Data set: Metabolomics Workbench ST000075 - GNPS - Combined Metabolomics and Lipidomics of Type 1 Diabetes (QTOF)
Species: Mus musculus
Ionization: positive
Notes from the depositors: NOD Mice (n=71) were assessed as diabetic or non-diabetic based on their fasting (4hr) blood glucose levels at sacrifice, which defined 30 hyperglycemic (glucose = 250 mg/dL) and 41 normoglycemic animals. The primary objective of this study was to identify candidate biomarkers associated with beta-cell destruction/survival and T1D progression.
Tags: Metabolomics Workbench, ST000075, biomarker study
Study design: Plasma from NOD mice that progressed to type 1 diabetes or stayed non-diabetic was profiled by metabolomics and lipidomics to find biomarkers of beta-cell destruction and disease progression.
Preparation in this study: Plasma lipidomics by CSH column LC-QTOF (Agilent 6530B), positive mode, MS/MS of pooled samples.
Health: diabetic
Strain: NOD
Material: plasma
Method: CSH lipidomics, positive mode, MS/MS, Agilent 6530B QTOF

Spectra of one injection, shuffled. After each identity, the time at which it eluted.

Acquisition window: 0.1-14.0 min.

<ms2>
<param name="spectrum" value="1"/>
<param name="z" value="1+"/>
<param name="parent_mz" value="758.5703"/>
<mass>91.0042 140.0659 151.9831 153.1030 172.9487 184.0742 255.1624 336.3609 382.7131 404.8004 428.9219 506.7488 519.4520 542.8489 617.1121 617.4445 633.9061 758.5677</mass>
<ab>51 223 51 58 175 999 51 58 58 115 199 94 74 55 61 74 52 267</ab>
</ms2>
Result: Lipid: PC 34:2 (C42H80NO8P, [M+H]+). Retention time: 6.4 min.
Peaks: m/z 758.5677 precursor | m/z 519.4520 C30H64O4P+ | m/z 336.3609 C23H46N+ | m/z 172.9487 CH2O8P+

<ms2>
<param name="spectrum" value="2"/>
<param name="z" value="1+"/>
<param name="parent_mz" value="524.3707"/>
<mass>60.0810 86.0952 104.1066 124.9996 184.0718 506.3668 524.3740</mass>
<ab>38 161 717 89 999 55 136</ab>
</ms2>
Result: Level 3: LPC 18:0 | C26H54NO7P | [M+H]+. Retention time: 2.1 min.
Peaks: m/z 524.3740 precursor | m/z 124.9996 C2H6O4P+ | m/z 104.1066 C5H14NO+

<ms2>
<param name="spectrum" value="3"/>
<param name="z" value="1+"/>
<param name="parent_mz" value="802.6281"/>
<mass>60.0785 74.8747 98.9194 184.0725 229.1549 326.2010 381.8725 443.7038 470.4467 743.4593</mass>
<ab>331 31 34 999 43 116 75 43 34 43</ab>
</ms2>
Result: Lipid: PC 37:1 (C45H88NO8P, [M+H]+). Sum composition; the individual chains are not resolved. Retention time: 6.5 min.
Peaks: m/z 184.0725 C5H15NO4P+

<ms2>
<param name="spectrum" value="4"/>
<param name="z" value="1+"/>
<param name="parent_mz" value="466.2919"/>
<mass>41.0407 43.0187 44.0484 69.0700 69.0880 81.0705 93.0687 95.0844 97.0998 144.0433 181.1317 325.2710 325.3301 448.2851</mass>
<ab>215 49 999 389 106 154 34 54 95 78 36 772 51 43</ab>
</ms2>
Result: Fragments are those of a lysophosphatidylethanolamine. Mass fits LPE 17:1, C22H44NO7P, as [M+H]+. Retention time: 1.3 min.
Peaks: m/z 144.0433 C9H6NO+ | m/z 81.0705 C6H9+ | m/z 69.0700 C5H9+ | m/z 43.0187 C2H3O+

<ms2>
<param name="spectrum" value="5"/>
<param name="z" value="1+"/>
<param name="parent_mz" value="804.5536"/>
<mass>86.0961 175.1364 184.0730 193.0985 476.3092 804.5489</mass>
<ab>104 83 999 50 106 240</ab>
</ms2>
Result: Fragments are those of a phosphatidylcholine. Mass fits PC 38:7, C46H78NO8P, as [M+H]+. Retention time: 4.2 min.
Peaks: m/z 804.5489 precursor | m/z 193.0985 C8H18O3P+ | m/z 184.0730 C5H15NO4P+ | m/z 86.0961 C5H12N+

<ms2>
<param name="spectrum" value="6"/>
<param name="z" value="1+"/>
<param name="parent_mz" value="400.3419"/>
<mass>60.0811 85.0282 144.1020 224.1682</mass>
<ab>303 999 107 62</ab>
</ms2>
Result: The ion is C23H46NO4+. Class: Fatty Acyls. Confidence 1.00. Retention time: 1.5 min.
Peaks: m/z 144.1020 C7H14NO2+ | m/z 85.0282 C4H5O2+ | m/z 60.0811 C3H10N+

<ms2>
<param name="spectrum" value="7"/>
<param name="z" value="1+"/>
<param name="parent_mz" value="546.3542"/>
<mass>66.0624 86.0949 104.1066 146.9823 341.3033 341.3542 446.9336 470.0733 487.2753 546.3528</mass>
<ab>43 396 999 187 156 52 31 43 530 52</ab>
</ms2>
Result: [M+Na]+ of LPC 18:0, C26H54NO7P; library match, given at the level the spectrum supports. The spectrum gives chain length, not branching or attachment site. Belongs to lysophosphatidylcholine. Retention time: 2.1 min.
Peaks: m/z 546.3528 precursor | m/z 341.3033 C21H41O3+ | m/z 146.9823 C2H5NaO4P+ | m/z 104.1066 C5H14NO+

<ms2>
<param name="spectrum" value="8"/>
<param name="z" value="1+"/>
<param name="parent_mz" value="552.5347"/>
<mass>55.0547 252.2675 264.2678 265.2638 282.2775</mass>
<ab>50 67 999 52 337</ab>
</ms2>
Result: Fragments are those of a ceramide. Mass fits Cer 18:1;O2/17:0, C35H69NO3, as [M+H]+. Retention time: 5.9 min.
Peaks: m/z 282.2775 C18H36NO+ | m/z 264.2678 C18H34N+ | m/z 252.2675 C17H34N+ | m/z 55.0547 C4H7+

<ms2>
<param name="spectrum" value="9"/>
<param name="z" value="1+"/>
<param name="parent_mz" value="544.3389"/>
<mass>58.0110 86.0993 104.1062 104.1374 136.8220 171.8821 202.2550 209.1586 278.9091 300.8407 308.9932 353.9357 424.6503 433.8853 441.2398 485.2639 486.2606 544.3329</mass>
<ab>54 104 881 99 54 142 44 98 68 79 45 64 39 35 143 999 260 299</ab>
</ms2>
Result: Lipid LPC 18:1 (C26H52NO7P, [M+Na]+); chains and positions are not fixed. Another ion of the same compound would help confirm this. Confidence 0.91. Retention time: 1.6 min.
Peaks: m/z 544.3329 precursor | m/z 486.2606 C22H42NNaO7P+ (loss of C4H10) | m/z 485.2639 C23H43NaO7P+ (loss of C3H9N) | m/z 104.1062 C5H14NO+

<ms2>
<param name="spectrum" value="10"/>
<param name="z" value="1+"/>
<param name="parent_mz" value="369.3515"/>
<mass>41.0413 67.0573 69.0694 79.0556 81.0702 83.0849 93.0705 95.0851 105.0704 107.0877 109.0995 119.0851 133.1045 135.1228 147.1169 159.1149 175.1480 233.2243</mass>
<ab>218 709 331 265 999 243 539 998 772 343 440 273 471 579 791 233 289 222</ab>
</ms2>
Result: The ion is C27H45+. Class: Steroids and steroid derivatives. Confidence 1.00. Retention time: 4.8 min.
Possible structures (probability): 18% Cholestan-3-One, CC(C)CCCC(C)C1CCC2C3CCC4CC(=O)CCC4(C)C3CCC12C as [M+H-H2O]+ | 7% 5-beta-cholestan-3-beta,6-beta-diol, CC(C)CCCC(C)C1CCC2C3CC(O)C4CC(O)CCC4(C)C3CCC12C as [M+H-2H2O]+ | 6% 5beta-cholestane-3alpha,7alpha-diol, CC(C)CCCC(C)C1CCC2C3C(O)CC4CC(O)CCC4(C)C3CCC12C as [M+H-2H2O]+ | 6% 5alpha-Hydroxycholesterol, CC(C)CCCC(C)C1CCC2C3CCC4(O)CC(O)CCC4(C)C3CCC12C as [M+H-2H2O]+ | 5% CC(C)CCCC(C)C1CCC2C3CCC4CC(O)CC(O)C4(C)C3CCC12C as [M+H-2H2O]+ | 58% something else
Peaks: m/z 175.1480 C13H19+ | m/z 147.1169 C11H15+ | m/z 119.0851 C9H11+ | m/z 105.0704 C8H9+ | m/z 95.0851 C7H11+ | m/z 93.0705 C7H9+ | m/z 83.0849 C6H11+ | m/z 81.0702 C6H9+ | m/z 69.0694 C5H9+

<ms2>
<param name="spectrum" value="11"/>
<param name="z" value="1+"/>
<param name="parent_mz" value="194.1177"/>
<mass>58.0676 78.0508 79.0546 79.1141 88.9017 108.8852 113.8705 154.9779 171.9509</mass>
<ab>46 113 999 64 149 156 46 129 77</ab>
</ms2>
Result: The ion is C11H16NO2+. Confidence 0.96. Retention time: 2.5 min.
Peaks: m/z 79.0546 C6H7+

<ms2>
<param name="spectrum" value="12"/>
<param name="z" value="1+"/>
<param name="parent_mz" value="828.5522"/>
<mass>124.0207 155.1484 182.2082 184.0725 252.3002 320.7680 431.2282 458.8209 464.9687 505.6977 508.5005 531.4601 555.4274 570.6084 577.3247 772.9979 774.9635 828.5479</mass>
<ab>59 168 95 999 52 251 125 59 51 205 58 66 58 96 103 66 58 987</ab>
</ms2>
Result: phosphatidylcholine; PC 40:9; C48H78NO8P; [M+H]+. Retention time: 4.0 min.
Peaks: m/z 828.5479 precursor | m/z 184.0725 C5H15NO4P+

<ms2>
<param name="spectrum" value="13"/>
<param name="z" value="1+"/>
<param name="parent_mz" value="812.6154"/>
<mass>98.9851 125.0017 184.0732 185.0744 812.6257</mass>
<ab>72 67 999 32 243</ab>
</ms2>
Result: Fragments are those of a phosphatidylcholine. Mass fits PC 38:3, C46H86NO8P, as [M+H]+. Sum composition; the individual chains are not resolved. Retention time: 5.9 min.
Peaks: m/z 184.0732 C5H15NO4P+ | m/z 98.9851 H4O4P+

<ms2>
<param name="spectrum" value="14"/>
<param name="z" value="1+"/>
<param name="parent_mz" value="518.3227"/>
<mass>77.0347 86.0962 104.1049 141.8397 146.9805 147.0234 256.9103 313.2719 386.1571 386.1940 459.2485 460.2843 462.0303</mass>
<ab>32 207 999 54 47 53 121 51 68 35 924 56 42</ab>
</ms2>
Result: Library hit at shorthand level: LPC 16:0 | C24H50NO7P | [M+Na]+. Class: lysophosphatidylcholine. Retention time: 1.5 min.
Peaks: m/z 459.2485 C21H41NaO7P+ (loss of C3H9N) | m/z 313.2719 C19H37O3+ | m/z 86.0962 C5H12N+

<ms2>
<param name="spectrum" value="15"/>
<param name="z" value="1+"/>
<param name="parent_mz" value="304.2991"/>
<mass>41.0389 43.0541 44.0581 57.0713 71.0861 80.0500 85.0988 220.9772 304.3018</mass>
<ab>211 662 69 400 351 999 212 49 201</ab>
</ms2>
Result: Cetylpyridinium, CCCCCCCCCCCCCCCC[n+]1ccccc1 or a close isomer (C21H38N, [M]+). Class: Pyridines and derivatives. Confidence 0.92. Retention time: 1.6 min.
Possible structures for C21H38N [M]+ (probability): 92% Cetylpyridinium, CCCCCCCCCCCCCCCC[n+]1ccccc1 | 8% something else
Peaks: m/z 304.3018 precursor | m/z 80.0500 C5H6N+ | m/z 71.0861 C5H11+ | m/z 43.0541 C3H7+ | m/z 41.0389 C3H5+

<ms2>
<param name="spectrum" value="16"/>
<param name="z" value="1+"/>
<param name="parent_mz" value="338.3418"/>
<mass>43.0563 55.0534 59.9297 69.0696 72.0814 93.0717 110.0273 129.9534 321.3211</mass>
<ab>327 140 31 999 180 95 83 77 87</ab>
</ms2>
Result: The ion is C22H44NO+. Confidence 0.94. Retention time: 3.9 min.
Peaks: m/z 72.0814 C4H10N+ | m/z 69.0696 C5H9+ | m/z 55.0534 C4H7+

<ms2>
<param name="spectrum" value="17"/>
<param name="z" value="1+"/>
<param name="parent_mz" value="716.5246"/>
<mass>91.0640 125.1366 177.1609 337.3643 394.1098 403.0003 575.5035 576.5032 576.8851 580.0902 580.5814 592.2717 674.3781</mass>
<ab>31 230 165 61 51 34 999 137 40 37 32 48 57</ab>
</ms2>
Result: PE 34:2, C39H74NO8P, [M+H]+; phosphatidylethanolamine by its class-specific fragments. Sum composition; the individual chains are not resolved. Retention time: 5.2 min.
Peaks: m/z 575.5035 C37H67O4+

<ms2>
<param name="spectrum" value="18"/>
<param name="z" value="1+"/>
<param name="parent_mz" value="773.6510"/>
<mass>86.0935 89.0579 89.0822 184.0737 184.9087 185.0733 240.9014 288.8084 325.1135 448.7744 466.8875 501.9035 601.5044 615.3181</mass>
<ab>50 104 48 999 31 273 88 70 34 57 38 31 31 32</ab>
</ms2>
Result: [M+H]+ of SM 39:1;O2, C44H89N2O6P (rule-based lipid annotation). Sum composition; the individual chains are not resolved. Retention time: 6.4 min.
Peaks: m/z 184.0737 C5H15NO4P+

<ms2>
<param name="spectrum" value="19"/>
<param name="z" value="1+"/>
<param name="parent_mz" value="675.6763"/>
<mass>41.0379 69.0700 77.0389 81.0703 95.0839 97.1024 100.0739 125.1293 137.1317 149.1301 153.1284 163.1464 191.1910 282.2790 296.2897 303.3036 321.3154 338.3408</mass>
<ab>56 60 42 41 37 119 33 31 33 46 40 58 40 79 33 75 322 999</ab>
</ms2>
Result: The ion is C44H87N2O2+. Confidence 0.98. Retention time: 3.6 min.
Peaks: m/z 338.3408 C22H44NO+ | m/z 321.3154 C22H41O+ | m/z 303.3036 C22H39+ | m/z 282.2790 C18H36NO+ | m/z 81.0703 C6H9+ | m/z 77.0389 C6H5+ | m/z 69.0700 C5H9+ | m/z 41.0379 C3H5+

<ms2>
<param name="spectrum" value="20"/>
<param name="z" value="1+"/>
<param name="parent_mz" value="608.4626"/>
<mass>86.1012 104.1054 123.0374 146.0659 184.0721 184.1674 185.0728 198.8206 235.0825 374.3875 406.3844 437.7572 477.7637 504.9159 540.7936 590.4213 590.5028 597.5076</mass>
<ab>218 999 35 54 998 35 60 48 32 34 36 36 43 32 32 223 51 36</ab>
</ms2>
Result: LPC 24:0, C32H66NO7P, [M+H]+; lysophosphatidylcholine by its class-specific fragments. Branching and the place of the chain on the backbone are not determined. Retention time: 4.0 min.
Peaks: m/z 184.0721 C9H12O4+•

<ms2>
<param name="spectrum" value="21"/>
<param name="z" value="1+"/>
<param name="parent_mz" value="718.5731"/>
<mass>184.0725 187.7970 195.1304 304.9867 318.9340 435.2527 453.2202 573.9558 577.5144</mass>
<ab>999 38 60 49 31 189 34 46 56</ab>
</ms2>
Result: Level 3: PC O-32:1 | C40H80NO7P | [M+H]+. Only the total of carbons and double bonds is known. Retention time: 5.7 min.
Peaks: m/z 184.0725 C5H15NO4P+

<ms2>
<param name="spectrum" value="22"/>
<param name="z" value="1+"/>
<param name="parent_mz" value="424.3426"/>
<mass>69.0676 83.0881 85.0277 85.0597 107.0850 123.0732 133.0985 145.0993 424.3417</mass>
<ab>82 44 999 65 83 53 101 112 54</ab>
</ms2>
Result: The ion is C25H46NO4+. Class: Fatty Acyls. Confidence 0.99. Retention time: 1.3 min.
Peaks: m/z 424.3417 precursor | m/z 107.0850 C8H11+ | m/z 85.0277 C4H5O2+

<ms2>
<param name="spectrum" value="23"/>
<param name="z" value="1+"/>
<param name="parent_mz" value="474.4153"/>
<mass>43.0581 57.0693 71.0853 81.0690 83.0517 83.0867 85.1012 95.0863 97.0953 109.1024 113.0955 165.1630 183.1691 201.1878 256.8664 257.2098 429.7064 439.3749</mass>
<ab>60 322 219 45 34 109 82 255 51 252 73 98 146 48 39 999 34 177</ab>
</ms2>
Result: DG 12:0_12:0, C27H52O5, [M+NH4]+; diacylglycerol by its class-specific fragments. Retention time: 4.2 min.
Peaks: m/z 257.2098 C15H29O3+ | m/z 165.1630 C12H21+ | m/z 113.0955 C7H13O+ | m/z 95.0863 C7H11+ | m/z 85.1012 C6H13+ | m/z 81.0690 C6H9+ | m/z 71.0853 C5H11+ | m/z 57.0693 C4H9+

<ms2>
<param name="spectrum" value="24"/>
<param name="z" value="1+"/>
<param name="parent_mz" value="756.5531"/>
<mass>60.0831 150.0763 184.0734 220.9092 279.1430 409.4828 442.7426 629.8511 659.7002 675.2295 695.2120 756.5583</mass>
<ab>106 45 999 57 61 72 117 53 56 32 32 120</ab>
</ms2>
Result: Lipid: PC 34:3 (C42H78NO8P, [M+H]+). Sum composition; the individual chains are not resolved. Retention time: 4.8 min.
Peaks: m/z 756.5583 precursor | m/z 184.0734 C5H15NO4P+ | m/z 150.0763 C5H12NO4+

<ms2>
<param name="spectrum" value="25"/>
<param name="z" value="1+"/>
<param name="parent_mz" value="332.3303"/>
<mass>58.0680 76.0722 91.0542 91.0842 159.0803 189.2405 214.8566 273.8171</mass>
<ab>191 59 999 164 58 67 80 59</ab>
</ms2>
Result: The ion is C23H42N+. Class: Benzene and substituted derivatives. Confidence 0.95. Retention time: 1.4 min.
Peaks: m/z 91.0542 C7H7+

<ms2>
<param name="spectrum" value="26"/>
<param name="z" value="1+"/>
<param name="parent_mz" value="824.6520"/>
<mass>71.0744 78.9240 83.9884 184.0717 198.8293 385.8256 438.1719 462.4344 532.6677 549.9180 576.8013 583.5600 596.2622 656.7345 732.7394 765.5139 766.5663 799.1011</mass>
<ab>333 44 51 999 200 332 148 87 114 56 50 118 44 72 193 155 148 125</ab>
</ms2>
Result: Level 3: PC O-40:4 | C48H90NO7P | [M+H]+. Only the total of carbons and double bonds is known. Retention time: 6.4 min.

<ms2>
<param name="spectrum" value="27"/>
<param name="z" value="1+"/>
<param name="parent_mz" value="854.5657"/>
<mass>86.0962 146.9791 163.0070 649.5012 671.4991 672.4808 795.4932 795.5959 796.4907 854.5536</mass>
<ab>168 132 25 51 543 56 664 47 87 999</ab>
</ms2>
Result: Ion C48H82NNaO8P+, likely [M+Na]+ of C48H82NO8P; structure open. Class: Glycerophospholipids. Confidence 0.94. Retention time: 4.8 min.
Peaks: m/z 796.4907 C44H72NNaO8P+ (loss of C4H10) | m/z 795.4932 C45H73NaO8P+ (loss of C3H9N) | m/z 86.0962 C5H12N+

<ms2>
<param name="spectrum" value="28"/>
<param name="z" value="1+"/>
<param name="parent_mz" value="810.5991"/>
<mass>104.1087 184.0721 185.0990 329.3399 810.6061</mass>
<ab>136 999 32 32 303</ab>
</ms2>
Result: phosphatidylcholine; PC 38:4; C46H84NO8P; [M+H]+. Retention time: 5.4 min.
Peaks: m/z 810.6061 precursor | m/z 184.0721 C9H12O4+•
